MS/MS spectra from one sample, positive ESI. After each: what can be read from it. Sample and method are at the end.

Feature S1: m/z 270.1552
70.0653 6 C4H8N+
115.0865 4 C5H11N2O+ loss of C6H9N3O2
165.1021 13 C9H13N2O+ loss of C2H7N3O2
193.0970 100 C10H13N2O2+ loss of CH7N3O
194.1005 5
210.1236 12 C10H16N3O2+ loss of CH4N2O
211.1076 17 C10H15N2O3+ loss of CH5N3
235.1188 19 C11H15N4O2+ loss of H2O + NH3
252.1452 86 C11H18N5O2+ loss of H2O
253.1496 5
270.1556 41 C11H20N5O3+ (precursor)
Interpretation: Ion C11H20N5O3+, likely [M+H]+ of C11H19N5O3; structure open. It comes off at 0.3 min.
Candidates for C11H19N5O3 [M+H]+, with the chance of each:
- N=C(N)NCCCC1NC(=O)C2(O)CCCN2C1=O (in silico) 16%
- N=C(N)NCCCC1(O)NC(=O)C2CCCN2C1=O (in silico) 3%
- none of these 81%

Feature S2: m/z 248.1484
60.0812 13 C3H10N+ loss of C8H12O5
72.0810 5 C4H10N+ loss of C7H12O5
84.0808 8 C5H10N+ loss of C6H12O5
85.0284 100 C4H5O2+ loss of C7H17NO3
86.0964 13 C5H12N+ loss of C6H10O5
87.0440 5 C4H7O2+ loss of C7H15NO3
98.0964 13 C6H12N+ loss of C5H10O5
103.0389 16 C4H7O3+ loss of C7H15NO2
145.0494 4 C6H9O4+ loss of C5H13NO
147.0137 6
189.0244 6
189.0755 13 C8H13O5+ loss of C3H9N
230.1386 75 C11H20NO4+ loss of H2O
248.1495 81 C11H22NO5+ (precursor)
Interpretation: [M+H]+ of CAR 4:0;O, C11H21NO5 (rule-based lipid annotation). The places of the oxygens and of any double bond are not determined. It comes off at 0.3 min.

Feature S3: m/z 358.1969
70.0653 18 C4H8N+
84.0444 17 C4H6NO+
84.0808 6 C5H10N+
86.0964 90 C5H12N+
116.0705 62 C5H10NO2+
125.0708 11 C6H9N2O+
132.1018 95 C6H14NO2+
179.1177 7 C10H15N2O+ loss of C6H13NO5
181.0970 13 C9H13N2O2+ loss of C7H15NO4
209.0924 24 C10H13N2O3+ loss of C6H15NO3
209.1282 45 C11H17N2O2+ loss of C5H11NO4
226.1549 8 C11H20N3O2+ loss of C5H8O4
227.1026 100 C10H15N2O4+ loss of C6H13NO2
228.1059 5
304.1647 75 C16H22N3O3+ loss of 3 H2O
305.1678 6
322.1757 4 C16H24N3O4+ loss of 2 H2O
358.1969 15 C16H28N3O6+ (precursor)
Interpretation: Ion C16H28N3O6+, likely [M+H]+ of C16H27N3O6; structure open. Likely class: Carboxylic acids and derivatives. It comes off at 0.4 min.

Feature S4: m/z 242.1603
70.0653 5 C4H8N+ loss of C6H12N4O2
86.0600 7 C4H8NO+ loss of C6H12N4O
128.0817 100 C5H10N3O+ loss of C5H10N2O
183.1127 65 C9H15N2O2+ loss of CH5N3
184.0968 22
207.1124 5
212.1030 5
242.1611 35 C10H20N5O2+ (precursor)
Interpretation: Ion C10H20N5O2+, likely [M+H]+ of C10H19N5O2; structure open. Likely class: Carboxylic acids and derivatives. It comes off at 0.4 min.
Candidates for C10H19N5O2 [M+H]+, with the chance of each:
- NC(=O)C1CCCN1C(=O)CCCN=C(N)N (in silico) 15%
- NC(N)=NCCCC(=O)NC(=O)C1CCCN1 (in silico) 4%
- NC(N)=NCCCC(=O)NC1CCCNC1=O (in silico) 3%
- none of these 78%

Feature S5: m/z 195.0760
70.0653 15 C4H8N+ loss of C5H3NO3
98.0600 12 C5H8NO+ loss of C4H3NO2
125.0709 100 C6H9N2O+ loss of C3H2O2
153.0658 17 C7H9N2O2+ loss of C2H2O
167.1178 30
195.0763 37 C9H11N2O3+ (precursor)
Interpretation: Ion formula C9H11N2O3+; adduct and structure open. It comes off at 0.4 min.

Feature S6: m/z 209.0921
70.0654 100 C4H8N+ loss of C6H5NO3
84.0444 27 C4H6NO+ loss of C6H7NO2
84.0808 8 C5H10N+ loss of C5H3NO3
87.0440 13 C4H7O2+ loss of C6H6N2O
89.0596 5 C4H9O2+ loss of C6H4N2O
103.0389 15 C4H7O3+ loss of C6H6N2
125.0709 19 C6H9N2O+ loss of C4H4O2
163.0968 4
181.0971 49 C9H13N2O2+ loss of CO
209.0923 37 C10H13N2O3+ (precursor)
Interpretation: Ion formula C10H13N2O3+; adduct and structure open. Likely class: Carboxylic acids and derivatives. It comes off at 0.4 min.
Candidates, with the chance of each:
- 1,7-diazatricyclo[7.3.0.03,7]dodecane-2,6,8-trione, O=C1C2CCC(=O)N2C(=O)C2CCCN12 as [M+H]+ 21%
- Cyclo(Pro-Glu), O=C(O)CCC1NC(=O)C2CCCN2C1=O as [M+H-H2O]+ 10%
- PyroGlu-Pro, O=C1CCC(C(=O)N2CCCC2C(=O)O)N1 as [M+H-H2O]+ 6%
- none of these 63%

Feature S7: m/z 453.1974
70.0653 19 C4H8N+
84.0444 16 C4H6NO+
116.0705 53 C5H10NO2+
181.0970 18 C9H13N2O2+
209.0920 54 C10H13N2O3+
209.1278 29 C11H17N2O2+
210.0956 6
210.1313 6
226.1218 7 C15H16NO+
226.1549 63 C11H20N3O2+
227.1025 100 C10H15N2O4+
227.1579 13
228.1057 5
Interpretation: Ion formula C20H29N4O8+; adduct and structure open. It comes off at 0.4 min.

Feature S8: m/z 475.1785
248.1004 26 C10H15N3NaO3+
249.0840 100 C10H14N2NaO4+
250.0872 5
439.1461 12
Interpretation: Ion formula C20H28N4NaO8+; adduct and structure open. Likely class: Carboxylic acids and derivatives. It comes off at 0.4 min.

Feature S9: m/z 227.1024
70.0654 100 C4H8N+ pyrrolinium (proline/pyrrolidine immonium)
84.0444 57 C4H6NO+ loss of C6H9NO3
84.0808 5 C5H10N+ loss of C5H5NO4
116.0705 79 C5H10NO2+ loss of C5H5NO2
125.0708 12 C6H9N2O+ loss of C4H6O3
181.0970 59 C9H13N2O2+ loss of CH2O2
182.1006 5
209.0921 88 C10H13N2O3+ loss of H2O
209.1279 50
210.0956 12
210.1314 12
227.1026 19 C10H15N2O4+ (precursor)
Interpretation: PyroGlu-Pro, C10H14N2O4, [M+H]+, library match (level 2). SMILES O=C1CCC(C(=O)N2CCCC2C(=O)O)N1. It comes off at 0.5 min.

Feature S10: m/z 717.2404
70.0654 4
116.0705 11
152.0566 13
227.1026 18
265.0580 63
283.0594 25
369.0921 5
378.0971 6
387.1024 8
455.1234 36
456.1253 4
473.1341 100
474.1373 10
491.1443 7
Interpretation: Not annotated. It comes off at 0.5 min.

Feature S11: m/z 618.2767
70.0653 5 C4H8N+
84.0443 7 C4H6NO+
116.0705 32 C5H10NO2+
120.0806 41 C8H10N+
166.0861 65 C9H12NO2+
181.0969 6 C9H13N2O2+
209.0918 8 C10H13N2O3+
227.1025 100 C10H15N2O4+
228.1058 6
Interpretation: Ion formula C29H40N5O10+; adduct and structure open. Likely class: Polypeptides. It comes off at 0.5 min.

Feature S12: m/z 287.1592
62.0604 8 C2H8NO+
70.0654 11 C4H8N+
72.0810 4 C4H10N+
86.0965 6 C5H12N+
98.0964 11 C6H12N+ loss of C7H11NO5
100.0756 44 C5H10NO+ loss of C8H13NO4
116.0705 32 C5H10NO2+ loss of C8H13NO3
128.0705 22 C6H10NO2+ loss of C7H13NO3
144.1019 100 C7H14NO2+ loss of C6H9NO3
171.1491 39 C9H19N2O+ loss of C4H4O4
241.1545 4 C12H21N2O3+ loss of CH2O2
287.1612 15 C13H23N2O5+ (precursor)
Interpretation: Ion C13H23N2O5+, likely [M+H]+ of C13H22N2O5; structure open. Likely class: Carboxylic acids and derivatives. It comes off at 0.6 min.

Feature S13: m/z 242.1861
70.0654 8 C4H8N+ loss of C8H16N2O2
84.0808 16 C5H10N+ loss of C7H14N2O2
85.0396 6 C3H5N2O+ loss of C9H19NO
86.0965 14 C5H12N+ loss of C7H12N2O2
112.0756 7 C6H10NO+ loss of C6H14N2O
113.0709 5 C5H9N2O+ loss of C7H15NO
113.1072 5 C6H13N2+ loss of C6H11NO2
129.1022 5 C6H13N2O+ loss of C6H11NO
141.1022 21 C7H13N2O+ loss of C5H11NO
152.1433 4 C10H18N+ loss of C2H6N2O2
167.0451 9
169.0971 5 C8H13N2O2+ loss of C4H11N
179.1178 5 C10H15N2O+ loss of C2H9NO
197.1647 21 C11H21N2O+ loss of CH3NO
223.1078 6
225.1271 9
225.1598 100 C12H21N2O2+ loss of NH3
226.1632 7
242.1862 61 C12H24N3O2+ (precursor)
Interpretation: Ion C12H24N3O2+, likely [M+H]+ of C12H23N3O2; structure open. It comes off at 0.6 min.
Candidates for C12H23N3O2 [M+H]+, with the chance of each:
- 3-(4-aminobutyl)-6-(2-methylpropyl)piperazine-2,5-dione, CC(C)CC1NC(=O)C(CCCCN)NC1=O 40%
- 3-(4-aminobutyl)-6-[(2S)-butan-2-yl]piperazine-2,5-dione, CCC(C)C1NC(=O)C(CCCCN)NC1=O (in silico) 10%
- none of these 50%

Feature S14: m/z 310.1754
70.0654 8 C4H8N+
72.0810 33 C4H10N+
81.0336 3 C5H5O+
84.0808 8 C5H10N+
86.0966 4 C5H12N+
89.0597 3
95.0603 8 C5H7N2+
110.0710 3 C5H8N3+
116.0707 4 C5H10NO2+ loss of C10H14N2O2
120.0558 2 C6H6N3+ loss of C9H18O4
120.0805 3 C8H10N+ loss of C7H14N2O4
122.0714 2 C6H8N3+ loss of C9H16O4
125.0709 3 C6H9N2O+ loss of C9H15NO3
131.0604 2 C8H7N2+ loss of C7H17NO4
134.0710 3 C7H8N3+ loss of C8H16O4
156.0767 3 C6H10N3O2+ loss of C9H14O2
166.0856 2 C9H12NO2+ loss of C6H12N2O2
180.0767 19 C8H10N3O2+ loss of C7H14O2
181.0814 3
195.0756 2 C9H11N2O3+ loss of C6H13NO
195.1124 2 C10H15N2O2+ loss of C5H9NO2
196.1164 3
209.1285 8 C11H17N2O2+ loss of C4H7NO2
219.1492 10 C13H19N2O+ loss of C2H5NO3
229.1339 5 C14H17N2O+ loss of CH7NO3
237.1598 14 C13H21N2O2+ loss of C2H3NO2
246.1598 10 C14H20N3O+ loss of CH2O2 + H2O
252.1704 10 C13H22N3O2+ loss of C2H2O2
264.1702 42 C14H22N3O2+ loss of CH2O2
266.1861 4 C14H24N3O2+ loss of CO2
267.1313 2
283.0956 9
286.0794 4
292.1653 5 C15H22N3O3+ loss of H2O
301.1069 5
310.1757 100 C15H24N3O4+ (precursor)
Interpretation: Ion formula probably C15H24N3O4+. It comes off at 0.7 min.

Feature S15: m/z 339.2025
56.0499 2 C3H6N+
70.0654 15 C4H8N+
84.0444 2 C4H6NO+
86.0964 8 C5H12N+
99.0916 8 C5H11N2+
130.0498 6 C5H8NO3+
130.0862 3 C6H12NO2+
137.0708 9 C7H9N2O+
165.1022 15 C9H13N2O+ loss of C7H14N2O3
165.1385 4 C10H17N2+ loss of C6H10N2O4
193.1334 39 C11H17N2O+ loss of C5H10N2O3
194.1371 2
195.1127 2 C10H15N2O2+ loss of C6H12N2O2
209.0920 6 C10H13N2O3+ loss of C6H14N2O
209.1520 9 C11H19N3O+•
210.1599 9 C11H20N3O+ loss of C5H7NO3
276.1706 2 C15H22N3O2+ loss of CH5NO2
294.1804 2 C15H24N3O3+ loss of CH3NO
322.1755 11 C16H24N3O4+ loss of NH3
339.2028 100 C16H27N4O4+ (precursor)
Interpretation: Ion formula probably C16H27N4O4+. Another ion of the same compound would help confirm this. It comes off at 0.7 min.

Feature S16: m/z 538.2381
70.0654 100 C4H8N+
86.0965 18 C5H12N+
107.0492 14 C7H7O+
116.0707 37 C5H10NO2+
136.0756 24 C8H10NO+
138.0548 15 C7H8NO2+
178.0857 7 C10H12NO2+
188.0705 21 C11H10NO2+
196.0960 24 C10H14NO3+
205.0970 7 C11H13N2O2+
213.1236 52 C10H17N2O3+
214.0859 37 C13H12NO2+
214.1073 34 C10H16NO4+
232.1179 82 C10H18NO5+
233.1287 21 C13H17N2O2+
242.1859 12 C12H24N3O2+
244.0965 13 C14H14NO3+
261.1219 25
262.1072 18 C14H16NO4+
270.1914 30
280.1176 25 C14H18NO5+
290.1466 16
297.0905 18
311.1379 46 C18H19N2O3+
313.1526 24 C15H23NO6+•
335.1001 33 C16H17NO7+•
341.1489 18 C19H21N2O4+ loss of C6H15NO6
357.1452 18 C19H21N2O5+ loss of C6H15NO5
359.1609 63 C19H23N2O5+ loss of C6H13NO5
376.1870 12 C19H26N3O5+ loss of C6H10O5
387.1531 20 C17H25NO9+•
405.1656 14 C20H25N2O7+ loss of C5H11NO3
454.1975 63 C24H28N3O6+ loss of CH8O4
484.2067 16 C25H30N3O7+ loss of 3 H2O
502.2180 78 C25H32N3O8+ loss of 2 H2O
503.2213 13
Interpretation: Ion C25H36N3O10+, likely [M+H]+ of C25H35N3O10; structure open. It comes off at 0.9 min.
Candidates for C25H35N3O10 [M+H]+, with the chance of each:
- O=C(CN1CCCC1C(=O)NC(Cc1ccc(O)cc1)C(=O)N1CCCC1C(=O)O)C(O)C(O)C(O)CO (in silico) 8%
- O=C(CNC(Cc1ccc(O)cc1)C(=O)N1CCCC1C(=O)N1CCCC1C(=O)O)C(O)C(O)C(O)CO (in silico) 3%
- none of these 89%

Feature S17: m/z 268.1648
70.0653 6 C4H8N+ loss of C9H14N2O3
84.0808 7 C5H10N+ loss of C8H12N2O3
125.0708 11 C6H9N2O+ loss of C7H13NO2
126.0912 5 C7H12NO+ loss of C6H10N2O2
209.1283 100 C11H17N2O2+ loss of C2H5NO
210.1317 5
226.1549 37 C11H20N3O2+ loss of C2H2O
268.1650 52 C13H22N3O3+ (precursor)
Interpretation: Ion C13H22N3O3+, likely [M+H]+ of C13H21N3O3; structure open. Likely class: Carboxylic acids and derivatives. It comes off at 0.9 min.
Candidates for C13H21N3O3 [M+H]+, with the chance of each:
- CC(=O)NCCCCC1NC(=O)C2CCCN2C1=O (in silico) 21%
- none of these 79%

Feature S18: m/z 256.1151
56.9652 5
70.0653 15 C4H8N+ loss of C6H11NaO5
72.0809 4 C4H10N+ loss of C6H9NaO5
84.0807 4 C5H10N+ loss of C5H9NaO5
84.9597 9
86.0964 6 C5H12N+ loss of C5H7NaO5
89.0596 81 C4H9O2+ loss of C6H10NNaO3
100.0756 4 C5H10NO+ loss of C5H9NaO4
110.0711 7
112.0381 10
112.0504 66
116.0705 7 C5H10NO2+ loss of C5H9NaO3
127.0391 3 C6H7O3+ loss of C4H12NNaO2
133.0858 50
167.0677 9 C7H12NaO3+ loss of C3H7NO2
176.9382 5
177.1122 6 C8H17O4+ loss of C2H2NNaO
196.1161 16
204.9332 4
229.1543 5
232.9279 9
238.1049 15 C10H17NNaO4+ loss of H2O
238.1421 4
239.0842 7
239.1488 43
250.9384 5
256.1151 100 C10H19NNaO5+ (precursor)
Interpretation: Ion C10H19NNaO5+, likely [M+Na]+ of C10H19NO5; structure open. It comes off at 0.9 min.
Candidates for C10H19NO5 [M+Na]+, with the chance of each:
- Hopantenic acid, CC(C)(CO)C(O)C(=O)NCCCC(=O)O 27%
- CC(CNC(=O)C(O)C(C)(C)CO)C(=O)O 8%
- none of these 65%

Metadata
Species: Homo sapiens
Acquired on: Q Exactive
Study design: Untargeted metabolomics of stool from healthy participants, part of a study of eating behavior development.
This injection: method: C18 RP-UHPLC, Q Exactive, positive mode; extract: ethanol-water (9:1); material: stool; clinical group: healthy
Data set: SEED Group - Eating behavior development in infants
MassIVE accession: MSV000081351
